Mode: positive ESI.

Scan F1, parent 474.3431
109.1014 | 8 = C8H13+
125.0961 | 8 = C8H13O+
127.1116 | 9 = C8H15O+
149.0961 | 22 = C10H13O+
163.1116 | 19 = C11H15O+
165.1273 | 15 = C11H17O+
167.1066 | 36 = C10H15O2+
183.1379 | 12 = C11H19O2+
185.1172 | 24 = C10H17O3+
221.1535 | 9 = C14H21O2+
249.1848 | 41 = C16H25O2+
269.1726 | 8
373.2733 | 11 = C24H37O3+
385.2733 | 17 = C25H37O3+
403.2841 | 51 = C25H39O4+
421.2943 | 29 = C25H41O5+
439.3051 | 100 = C25H43O6+
457.3162 | 20 = C25H45O7+
Interpretation: Likely formula C25H44O7 ([M+NH4]+, ion C25H48NO7+). Confidence 0.96. Retention time: 333 s.

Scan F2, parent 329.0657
98.9846 | 46
169.0647 | 8 = C12H9O+
174.9922 | 6
179.1179 | 7
197.0597 | 15 = C13H9O2+
253.0497 | 4 = C15H9O4+
255.0652 | 10 = C15H11O4+
264.8729 | 9
282.8835 | 4
283.0600 | 100 = C16H11O5+
296.0316 | 19
311.0550 | 19 = C17H11O6+
Interpretation: Likely formula C17H12O7 ([M+H]+, ion C17H13O7+). Confidence 0.92. Retention time: 338 s.

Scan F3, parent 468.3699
81.0705 | 17 = C6H9+
95.0860 | 8 = C7H11+
107.0861 | 6 = C8H11+
109.1014 | 32 = C8H13+
145.1014 | 7 = C11H13+
147.1165 | 7 = C11H15+
159.1167 | 6 = C12H15+
213.1636 | 25 = C16H21+
235.1692 | 11 = C15H23O2+
253.1954 | 11 = C19H25+
271.2058 | 8
297.2218 | 12
359.2578 | 7
361.2890 | 15
379.2992 | 70 = C27H39O+
397.3101 | 100 = C27H41O2+
415.3203 | 77 = C27H43O3+
433.3311 | 22 = C27H45O4+
Interpretation: Likely formula C27H46O5 ([M+NH4]+, ion C27H50NO5+). Likely class: Steroids and steroid derivatives. Confidence 0.96. Retention time: 343 s.

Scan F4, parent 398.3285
99.0809 | 5
111.0808 | 8
159.1169 | 5 = C12H15+
199.1481 | 17 = C15H19+
201.1638 | 4 = C15H21+
213.1638 | 8 = C16H21+
215.1793 | 5 = C16H23+
253.1961 | 4
309.2577 | 22 = C23H33+
327.2682 | 100 = C23H35O+
345.2787 | 49 = C23H37O2+
Interpretation: Level 3: related to the [M+NH4]+ ion of trihydroxycholestanoic acid, CC(CCCC(C)C1CCC2C3C(O)CC4CC(O)CCC4(C)C3CC(O)C12C)C(=O)O, with -C4H6O (-70.0419 Da). 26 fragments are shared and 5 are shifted. Ion C23H44NO4+, neutral C23H40O4. Treat the relationship as a lead only. Retention time: 341 s.

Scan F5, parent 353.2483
143.0855 | 18 = C11H11+
145.1008 | 11 = C11H13+
176.1070 | 24
183.1172 | 9 = C14H15+
199.1486 | 9 = C15H19+
209.1326 | 16 = C16H17+
225.1634 | 16 = C17H21+
227.1427 | 12 = C16H19O+
235.1480 | 55 = C18H19+
245.1537 | 25 = C16H21O2+
253.1585 | 40 = C18H21O+
261.1638 | 9
271.1692 | 61 = C18H23O2+
285.1844 | 11 = C19H25O2+
297.1847 | 31 = C20H25O2+
317.2268 | 39 = C24H29+
335.2370 | 45 = C24H31O+
353.2488 | 100 = C24H33O2+ (precursor)
Interpretation: The ion is C24H33O2+. Likely class: Steroids and steroid derivatives. Confidence 0.99. Retention time: 337 s.

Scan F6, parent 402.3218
121.1013 | 4 = C9H13+
127.1118 | 9 = C8H15O+
139.1118 | 24 = C9H15O+
151.1117 | 49 = C10H15O+
155.1067 | 4 = C9H15O2+
165.1274 | 8 = C11H17O+
169.1223 | 26 = C10H17O2+
183.1380 | 29 = C11H19O2+
193.1588 | 5 = C13H21O+
221.1536 | 7 = C14H21O2+
291.2316 | 6 = C19H31O2+
295.2265 | 12
303.2316 | 13 = C20H31O2+
309.2423 | 9 = C19H33O3+
321.2423 | 49 = C20H33O3+
339.2529 | 100 = C20H35O4+
357.2631 | 10 = C20H37O5+
Interpretation: The ion is C22H44NO5+. Confidence 0.98. Retention time: 333 s.

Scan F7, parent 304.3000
90.9771 | 2
91.0547 | 36 = C7H7+
212.2372 | 21 = C14H30N+
226.8933 | 2
304.2997 | 100 = C21H38N+ (precursor)
Interpretation: [M]+ of C21H38N: Benzododecinium, CCCCCCCCCCCC[N+](C)(C)Cc1ccccc1, or an isomer much like it. Likely class: Benzene and substituted derivatives. Confidence 0.97. Retention time: 370 s.
Ranked candidates for C21H38N [M]+: Benzododecinium, CCCCCCCCCCCC[N+](C)(C)Cc1ccccc1 97%; other 3%

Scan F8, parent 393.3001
83.0607 | 16
85.0654 | 37 = C5H9O+
95.0860 | 9 = C7H11+
99.0809 | 14 = C6H11O+
105.0704 | 9 = C8H9+
157.1012 | 9 = C12H13+
173.1329 | 22 = C13H17+
177.1275 | 10 = C12H17O+
195.1384 | 10 = C12H19O2+
213.1638 | 57 = C16H21+
231.1747 | 32 = C16H23O+
239.1800 | 9
241.1955 | 10
253.1950 | 9
321.2571 | 12 = C24H33+
339.2682 | 82 = C24H35O+
357.2787 | 100 = C24H37O2+
375.2896 | 34 = C24H39O3+
Interpretation: The ion is C24H41O4+. Likely class: Steroids and steroid derivatives. Confidence 0.99. Retention time: 347 s.
Ranked candidates: 3-keto Petromyzonol, CC(CCCO)C1CCC2C3C(O)CC4CC(=O)CCC4(C)C3CC(O)C12C as [M+H]+ 5%; CC(CCC(O)O)C1CCC2C3C(O)CC4CC(O)CCC4(C)C3CC(O)C12C as [M+H-H2O]+ (in silico) 4%; CC(CC(O)CO)C1CCC2C3C(O)CC4CC(O)CCC4(C)C3CC(O)C12C as [M+H-H2O]+ (in silico) 3%; other 88%

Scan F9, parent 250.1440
83.0497 | 16 = C5H7O+
105.0703 | 81 = C8H9+
111.0444 | 100 = C6H7O2+
133.0648 | 6 = C9H9O+
215.1066 | 14 = C14H15O2+
Interpretation: The ion is C14H20NO3+. Likely class: Benzene and substituted derivatives. Confidence 1.00. Retention time: 345 s.

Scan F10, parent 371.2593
93.0702 | 8 = C7H9+
105.0704 | 8 = C8H9+
123.0806 | 6 = C8H11O+
129.0546 | 6
147.0650 | 7
157.1010 | 9 = C12H13+
169.1013 | 6
171.1171 | 9 = C13H15+
197.1324 | 16 = C15H17+
199.1480 | 6 = C15H19+
211.1486 | 12 = C16H19+
223.1486 | 7 = C17H19+
225.1645 | 8 = C17H21+
227.1432 | 8 = C16H19O+
317.2259 | 16 = C24H29+
335.2369 | 71 = C24H31O+
353.2474 | 100 = C24H33O2+
371.2578 | 73 = C24H35O3+ (precursor)
Interpretation: Level 3: related to the [M+H-H2O]+ ion of 12-Ketolithocholic acid, CC(CCC(=O)O)C1CCC2C3CCC4CC(O)CCC4(C)C3CC(=O)C12C, with -H2 (-2.0157 Da). (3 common, 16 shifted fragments) Ion formula C24H35O3+. The formula is firmer than the structure. Retention time: 337 s.

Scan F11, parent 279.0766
172.0841 | 3
205.0760 | 27 = C14H9N2+
213.9229 | 4
214.9225 | 5
233.0708 | 33 = C15H9N2O+
251.0814 | 80 = C15H11N2O2+
279.0759 | 100 = C16H11N2O3+ (precursor)
Interpretation: Likely formula C16H10N2O3 ([M+H]+, ion C16H11N2O3+). Confidence 0.96. Retention time: 336 s.
Ranked candidates for C16H10N2O3 [M+H]+: 1-(furan-3-yl)-9H-pyrido[3,4-b]indole-3-carboxylic acid, O=C(O)c1cc2c([nH]c3ccccc32)c(-c2ccoc2)n1 24%; Dehydroxymethylflazine, O=C(O)c1cc2c([nH]c3ccccc32)c(-c2ccco2)n1 23%; O=C(O)C(=O)c1c[nH]c2c1ccc1c3ccccc3[nH]c12 4%; 11-oxo-5,10-dihydroindolo[3,2-b]quinoline-9-carboxylic acid, O=C(O)c1cccc2c1[nH]c1c(=O)c3ccccc3[nH]c12 3%; other 46%

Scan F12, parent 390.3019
76.0832 | 6
89.0604 | 6
109.1018 | 7 = C8H13+
145.1012 | 41 = C11H13+
149.1325 | 15 = C11H17+
159.1172 | 6 = C12H15+
199.1480 | 6 = C15H19+
201.1637 | 6 = C15H21+
213.1642 | 9 = C16H21+
245.1539 | 7 = C16H21O2+
304.3280 | 8
304.3577 | 6
309.2576 | 100 = C23H33+
319.2423 | 9 = C24H31+
337.2518 | 24 = C24H33O+
355.2630 | 49 = C24H35O2+
373.2740 | 38 = C24H37O3+
390.3007 | 34 = C24H40NO3+ (precursor)
Interpretation: The ion is C24H40NO3+. Likely class: Steroids and steroid derivatives. Confidence 0.98. Retention time: 355 s.
Ranked candidates: CC(CCC(=O)O)C1CCC2C3=CCC4CCCCC4(C)C3CC(=O)C21C as [M+NH4]+ (in silico) 7%; CC(CCC(=O)O)C1CCC2C3CCC4CC(N)CCC4(C)C3CC(=O)C12C as [M+H]+ (in silico) 3%; other 90%

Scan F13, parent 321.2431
81.0705 | 11 = C6H9+
90.9772 | 22
91.0548 | 8 = C7H7+
93.0704 | 9 = C7H9+
105.0706 | 11 = C8H9+
107.0861 | 12 = C8H11+
121.1014 | 9 = C9H13+
127.1116 | 11 = C8H15O+
139.1117 | 9 = C9H15O+
144.0452 | 11
151.1118 | 100 = C10H15O+
165.1275 | 11 = C11H17O+
183.1378 | 16 = C11H19O2+
213.0572 | 15
236.0728 | 36
274.8535 | 10
303.0764 | 20
303.2300 | 8
Interpretation: The ion is C20H33O3+. Confidence 0.99. Retention time: 334 s.

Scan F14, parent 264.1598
105.0703 | 6 = C8H9+
121.0650 | 100 = C8H9O+
138.0913 | 6 = C8H12NO+
180.1019 | 11 = C10H14NO2+
182.1143 | 4
205.1225 | 9 = C13H17O2+
222.1488 | 44 = C13H20NO2+
223.0641 | 5
225.0431 | 7
264.1594 | 43 = C15H22NO3+ (precursor)
Interpretation: The ion is C15H22NO3+. Confidence 1.00. Retention time: 347 s.

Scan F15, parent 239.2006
81.0705 | 100 = C6H9+
93.0703 | 26 = C7H9+
95.0860 | 54 = C7H11+
97.0652 | 15 = C6H9O+
105.0703 | 25 = C8H9+
107.0859 | 48 = C8H11+
109.1015 | 40 = C8H13+
111.1172 | 17 = C8H15+
119.0857 | 25 = C9H11+
121.1014 | 43 = C9H13+
123.1170 | 37 = C9H15+
133.1012 | 20
135.1169 | 42 = C10H15+
139.1117 | 14 = C9H15O+
147.1168 | 33
191.1795 | 15 = C14H23+
203.1793 | 17 = C15H23+
221.1899 | 14 = C15H25O+
Interpretation: The ion is C15H27O2+. Confidence 1.00. Retention time: 345 s.

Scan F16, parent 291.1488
130.0652 | 48 = C9H8N+
134.0965 | 42 = C9H12N+
162.0913 | 100 = C10H12NO+
291.1498 | 13 = C19H19N2O+ (precursor)
Interpretation: The ion is C19H19N2O+. Confidence 0.99. Retention time: 364 s.

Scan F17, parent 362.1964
105.0337 | 5 = C7H5O+
151.0754 | 100 = C9H11O2+
165.0546 | 17 = C9H9O3+
179.0703 | 35 = C10H11O3+
223.0968 | 7 = C12H15O4+
317.1382 | 62 = C18H21O5+
Interpretation: The ion is C20H28NO5+. Confidence 0.99. Retention time: 349 s.

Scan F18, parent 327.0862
98.9846 | 21
174.9921 | 3
312.0626 | 45 = C17H12O6+•
327.0862 | 100 = C18H15O6+ (precursor)
Interpretation: Likely formula C18H14O6 ([M+H]+, ion C18H15O6+). Confidence 0.95. Retention time: 369 s.
Ranked candidates for C18H14O6 [M+H]+: COc1ccc(-c2cc(=O)c3c(OC)c4c(cc3o2)OCO4)cc1 (in silico) 12%; Tlatlancuayin, COc1ccccc1-c1coc2cc3c(c(OC)c2c1=O)OCO3 4%; Irisolone methyl ether, COc1ccc(-c2coc3cc4c(c(OC)c3c2=O)OCO4)cc1 3%; other 81%

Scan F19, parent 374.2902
93.0703 | 5 = C7H9+
121.1013 | 6 = C9H13+
127.1119 | 10 = C8H15O+
133.1011 | 5 = C10H13+
139.1117 | 33 = C9H15O+
151.1117 | 65 = C10H15O+
155.1065 | 6 = C9H15O2+
165.1273 | 12 = C11H17O+
169.1222 | 37 = C10H17O2+
183.1379 | 35 = C11H19O2+
193.1588 | 6 = C13H21O+
221.1535 | 9
291.2314 | 6 = C19H31O2+
295.2264 | 11 = C18H31O3+
303.2317 | 14 = C20H31O2+
309.2421 | 9 = C19H33O3+
321.2422 | 50 = C20H33O3+
339.2527 | 100 = C20H35O4+
Interpretation: The ion is C20H40NO5+. Confidence 0.99. Retention time: 333 s.

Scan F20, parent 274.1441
99.0444 | 6 = C5H7O2+
150.0676 | 10
165.0911 | 100 = C10H13O2+
200.1067 | 5 = C13H14NO+
207.1011 | 8 = C12H15O3+
232.1331 | 45 = C14H18NO2+
246.1486 | 8 = C15H20NO2+
274.1426 | 26 = C16H20NO3+ (precursor)
Interpretation: Likely formula C16H19NO3 ([M+H]+, ion C16H20NO3+). Confidence 0.76. Retention time: 368 s.
Ranked candidates for C16H19NO3 [M+H]+: COc1ccc(CCn2cccc2C(C)=O)cc1OC (in silico) 12%; other 88%

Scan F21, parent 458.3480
107.0860 | 8 = C8H11+
125.0963 | 11 = C8H13O+
127.1120 | 9 = C8H15O+
133.1012 | 8 = C10H13+
139.1118 | 33 = C9H15O+
151.1118 | 67 = C10H15O+
163.1117 | 15 = C11H15O+
165.1275 | 13 = C11H17O+
169.1223 | 38 = C10H17O2+
183.1379 | 11 = C11H19O2+
249.1848 | 48 = C16H25O2+
267.1955 | 8 = C16H27O3+
375.2892 | 10 = C24H39O3+
379.2842 | 9 = C23H39O4+
387.2893 | 34 = C25H39O3+
405.3000 | 56 = C25H41O4+
423.3104 | 100 = C25H43O5+
441.3210 | 42 = C25H45O6+
Interpretation: Likely formula C25H44O6 ([M+NH4]+, ion C25H48NO6+). Confidence 0.97. Retention time: 371 s.

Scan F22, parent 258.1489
135.0805 | 97 = C9H11O+
216.1383 | 100 = C14H18NO+
258.1487 | 44 = C16H20NO2+ (precursor)
Interpretation: The ion is C16H20NO2+. Confidence 0.98. Retention time: 365 s.

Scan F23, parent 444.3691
93.0707 | 20 = C7H9+
95.0862 | 43 = C7H11+
105.0706 | 20 = C8H9+
107.0859 | 79 = C8H11+
109.1018 | 25 = C8H13+
121.1014 | 38 = C9H13+
133.1016 | 37 = C10H13+
147.1173 | 19 = C11H15+
149.1326 | 80 = C11H17+
161.1330 | 19 = C12H17+
167.1438 | 22 = C11H19O+
173.1326 | 61 = C13H17+
191.1427 | 51 = C13H19O+
209.1538 | 100 = C13H21O2+
327.2671 | 35 = C23H35O+
345.2788 | 35 = C23H37O2+
363.2890 | 50 = C23H39O3+
398.3039 | 22
Interpretation: The ion is best explained as C25H50NO5+. Retention time: 336 s.

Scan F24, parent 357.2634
93.0704 | 9 = C7H9+
107.0858 | 9 = C8H11+
121.1014 | 11 = C9H13+
127.1120 | 15 = C8H15O+
133.1015 | 8 = C10H13+
139.1120 | 50 = C9H15O+
151.1118 | 100 = C10H15O+
165.1276 | 17 = C11H17O+
169.1222 | 48 = C10H17O2+
183.1380 | 43 = C11H19O2+
193.1586 | 10 = C13H21O+
219.1744 | 17
221.1537 | 15
295.2276 | 10 = C18H31O3+
303.2322 | 20 = C20H31O2+
309.2426 | 12 = C19H33O3+
321.2423 | 60 = C20H33O3+
339.2533 | 50 = C20H35O4+
Interpretation: Likely formula C20H36O5 ([M+H]+, ion C20H37O5+). Confidence 0.89. Retention time: 336 s.
Ranked candidates for C20H36O5 [M+H]+: Lagochilin, CC1CCC2C(C)(CO)C(O)CCC2(C)C12CCC(CO)(CCO)O2 9%; CC(C)(O)C1CCC(C)(C2CCC(C3(C)CCC(C(C)(C)O)O3)O2)O1 4%; other 87%

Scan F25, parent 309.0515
136.0215 | 41 = C7H6NS+
143.0729 | 67 = C10H9N+•
174.0372 | 74 = C10H8NS+
275.0634 | 35 = C17H11N2S+
276.0714 | 82 = C17H12N2S+•
291.1958 | 4
309.0513 | 100 = C17H13N2S2+ (precursor)
Interpretation: Likely formula C17H12N2S2 ([M+H]+, ion C17H13N2S2+). Confidence 0.99. Retention time: 353 s.

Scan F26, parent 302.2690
81.0705 | 34 = C6H9+
95.0860 | 32 = C7H11+
107.0859 | 25 = C8H11+
109.1016 | 24 = C8H13+
120.0811 | 36
121.1014 | 25 = C9H13+
123.1171 | 27 = C9H15+
135.1168 | 17 = C10H15+
147.1166 | 19 = C11H15+
177.1636 | 19
199.0963 | 71
203.1794 | 31 = C15H23+
214.9889 | 66
221.1899 | 41 = C15H25O+
232.0159 | 20
237.9079 | 22
239.2006 | 100 = C15H27O2+
261.1235 | 50
Interpretation: The ion is C17H36NO3+. Confidence 0.92. Retention time: 344 s.

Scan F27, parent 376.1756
81.0341 | 6 = C5H5O+
83.0497 | 7 = C5H7O+
85.0289 | 7 = C4H5O2+
91.0547 | 100 = C7H7+
105.0338 | 9 = C7H5O+
107.0495 | 18 = C7H7O+
111.0443 | 8 = C6H7O2+
129.0547 | 15 = C6H9O3+
147.0651 | 43 = C6H11O4+
253.1067 | 6 = C13H17O5+
359.1486 | 6 = C20H23O6+
Interpretation: Likely formula C20H22O6 ([M+NH4]+, ion C20H26NO6+). Confidence 0.98. Retention time: 331 s.
Ranked candidates for C20H22O6 [M+NH4]+: OCC(O)C1OC(c2ccccc2)OC2COC(c3ccccc3)OC21 15%; OCC1OC(c2ccccc2)OC2C(CO)OC(c3ccccc3)OC12 9%; OCC1OC(c2ccccc2)OCC(O)C2OC(c3ccccc3)OC12 6%; OC1COC(c2ccccc2)OCC2OC(c3ccccc3)OC2C1O 5%; OC1COC(c2ccccc2)OC(C2COC(c3ccccc3)O2)C1O 5%; other 60%

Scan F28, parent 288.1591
150.0676 | 9
165.0910 | 100 = C10H13O2+
207.1021 | 9 = C12H15O3+
246.1488 | 85 = C15H20NO2+
288.1575 | 43 = C17H22NO3+ (precursor)
Interpretation: Likely formula C17H21NO3 ([M+H]+, ion C17H22NO3+). Confidence 0.71. Retention time: 338 s.

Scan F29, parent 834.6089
319.2415 | 4 = C24H31+
337.2522 | 6 = C24H33O+
355.2629 | 100 = C24H35O2+
373.2734 | 56 = C24H37O3+
426.3210 | 14 = C24H44NO5+
Interpretation: The ion is C48H84NO10+. Confidence 0.95. Retention time: 360 s.

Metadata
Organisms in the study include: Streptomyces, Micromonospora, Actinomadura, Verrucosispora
Instrument: Q Exactive
Study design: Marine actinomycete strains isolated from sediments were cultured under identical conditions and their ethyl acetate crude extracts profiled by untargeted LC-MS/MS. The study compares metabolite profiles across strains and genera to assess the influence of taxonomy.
Strain: PTE-027
Method: Q Exactive, C18, positive mode
Medium: medium A1
Material: bacterial culture crude extract
Time: 7 days
Extract: ethyl acetate
Data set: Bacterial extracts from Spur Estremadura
